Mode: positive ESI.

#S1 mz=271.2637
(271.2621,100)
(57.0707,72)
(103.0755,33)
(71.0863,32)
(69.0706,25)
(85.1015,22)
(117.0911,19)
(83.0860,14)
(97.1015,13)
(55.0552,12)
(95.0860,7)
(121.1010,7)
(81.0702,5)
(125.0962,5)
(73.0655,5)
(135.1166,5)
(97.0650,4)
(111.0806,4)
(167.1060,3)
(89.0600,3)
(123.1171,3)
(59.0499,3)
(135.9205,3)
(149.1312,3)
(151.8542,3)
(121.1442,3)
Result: Ion C17H35O2+, likely [M+H]+ of C17H34O2; structure open. (p = 0.97). Observed at 51.8 min.
Ranked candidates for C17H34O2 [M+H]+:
  Methyl hexadecanoate, CCCCCCCCCCCCCCCC(=O)OC 0.38
  other 0.62
Annotated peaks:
  57.0707 C4H9+
  59.0499 C3H7O+
  69.0706 C5H9+
  71.0863 C5H11+
  73.0655 C4H9O+
  81.0702 C6H9+
  83.0860 C6H11+
  85.1015 C6H13+
  95.0860 C7H11+
  97.0650 C6H9O+
  97.1015 C7H13+
  103.0755 C5H11O2+
  111.0806 C7H11O+
  117.0911 C6H13O2+
  121.1010 C9H13+
  123.1171 C9H15+
  125.0962 C8H13O+
  135.1166 C10H15+
  271.2621 precursor

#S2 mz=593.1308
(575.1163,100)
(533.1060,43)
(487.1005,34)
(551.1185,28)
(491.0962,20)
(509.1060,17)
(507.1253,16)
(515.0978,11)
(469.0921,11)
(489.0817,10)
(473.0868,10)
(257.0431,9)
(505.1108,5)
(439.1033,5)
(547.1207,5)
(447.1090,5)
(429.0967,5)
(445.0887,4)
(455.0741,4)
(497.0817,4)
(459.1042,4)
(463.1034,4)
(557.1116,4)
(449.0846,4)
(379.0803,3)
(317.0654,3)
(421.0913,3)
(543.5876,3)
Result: Ion formula probably C30H25O13+. (p = 0.72). Observed at 51.8 min.
Annotated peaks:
  257.0431 C14H9O5+
  429.0967 C25H17O7+
  439.1033 C23H19O9+
  445.0887 C25H17O8+
  447.1090 C25H19O8+
  469.0921 C27H17O8+
  473.0868 C26H17O9+
  487.1005 C27H19O9+
  489.0817 C26H17O10+
  491.0962 C26H19O10+
  505.1108 C27H21O10+
  507.1253 C27H23O10+
  509.1060 C26H21O11+
  515.0978 C28H19O10+
  533.1060 C28H21O11+
  547.1207 C29H23O11+
  551.1185 C28H23O12+
  575.1163 C30H23O12+

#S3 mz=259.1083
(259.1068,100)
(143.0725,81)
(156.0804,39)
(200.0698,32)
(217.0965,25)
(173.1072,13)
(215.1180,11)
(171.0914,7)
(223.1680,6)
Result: Ion formula C14H15N2O3+; adduct and structure open. (p = 1.00). Observed at 51.8 min.
Annotated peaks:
  143.0725 C10H9N+•
  156.0804 C11H10N+
  171.0914 C11H11N2+
  173.1072 C11H13N2+
  200.0698 C12H10NO2+
  215.1180 C13H15N2O+
  217.0965 C12H13N2O2+
  259.1068 precursor

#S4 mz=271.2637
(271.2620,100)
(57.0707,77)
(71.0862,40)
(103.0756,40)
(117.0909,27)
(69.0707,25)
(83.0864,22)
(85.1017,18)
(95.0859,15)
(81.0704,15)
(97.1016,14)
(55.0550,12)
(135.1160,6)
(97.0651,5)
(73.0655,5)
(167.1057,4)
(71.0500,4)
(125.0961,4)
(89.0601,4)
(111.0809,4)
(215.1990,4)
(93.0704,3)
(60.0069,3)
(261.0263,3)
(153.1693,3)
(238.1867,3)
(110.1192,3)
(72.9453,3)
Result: Ion C17H35O2+, likely [M+H]+ of C17H34O2; structure open. (p = 0.97). Observed at 51.8 min.
Ranked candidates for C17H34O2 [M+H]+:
  Methyl hexadecanoate, CCCCCCCCCCCCCCCC(=O)OC 0.37
  other 0.63
Annotated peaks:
  55.0550 C4H7+
  57.0707 C4H9+
  69.0707 C5H9+
  71.0500 C4H7O+
  71.0862 C5H11+
  73.0655 C4H9O+
  81.0704 C6H9+
  83.0864 C6H11+
  85.1017 C6H13+
  93.0704 C7H9+
  95.0859 C7H11+
  97.0651 C6H9O+
  97.1016 C7H13+
  103.0756 C5H11O2+
  111.0809 C7H11O+
  117.0909 C6H13O2+
  125.0961 C8H13O+
  135.1160 C10H15+
  215.1990 C13H27O2+
  271.2620 precursor

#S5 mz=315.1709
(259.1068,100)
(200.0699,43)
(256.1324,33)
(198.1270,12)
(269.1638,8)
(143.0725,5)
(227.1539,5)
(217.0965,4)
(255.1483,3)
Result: Ion C18H23N2O3+, likely [M+H]+ of C18H22N2O3; structure open. (p = 1.00). Observed at 51.8 min.
Ranked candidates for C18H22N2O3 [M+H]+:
  CC(=O)NC(Cc1c[nH]c2c(CC=C(C)C)cccc12)C(=O)O (in silico) 0.06
  CC(=O)NC(Cc1c[nH]c2cc(CC=C(C)C)ccc12)C(=O)O 0.05
  other 0.89
Annotated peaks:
  198.1270 C14H16N+
  200.0699 C12H10NO2+
  227.1539 C15H19N2+
  256.1324 C16H18NO2+
  259.1068 C14H15N2O3+
  269.1638 C17H21N2O+

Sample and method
Sample origin: Streptomyces coelicolor
Mass spectrometer: Diones UltiMate 3000
Preparation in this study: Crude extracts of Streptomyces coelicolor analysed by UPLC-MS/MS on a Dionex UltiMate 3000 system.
Title: Streptomyces data August 2019
